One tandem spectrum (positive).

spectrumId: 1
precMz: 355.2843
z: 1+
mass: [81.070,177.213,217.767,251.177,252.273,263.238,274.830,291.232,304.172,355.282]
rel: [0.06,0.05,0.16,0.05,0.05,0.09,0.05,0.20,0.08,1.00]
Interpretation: Unassigned. RT = 24.3 min

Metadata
Listed for the study as a whole: Synechococcus, environmental samples
Instrument: Q Exactive HF
Preparation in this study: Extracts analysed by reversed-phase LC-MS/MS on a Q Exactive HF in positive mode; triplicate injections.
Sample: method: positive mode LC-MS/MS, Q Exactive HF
Data set: DOM Interlab-LCMS 2021 - Lab24
Keywords: InterLab Study, DOM
Accession: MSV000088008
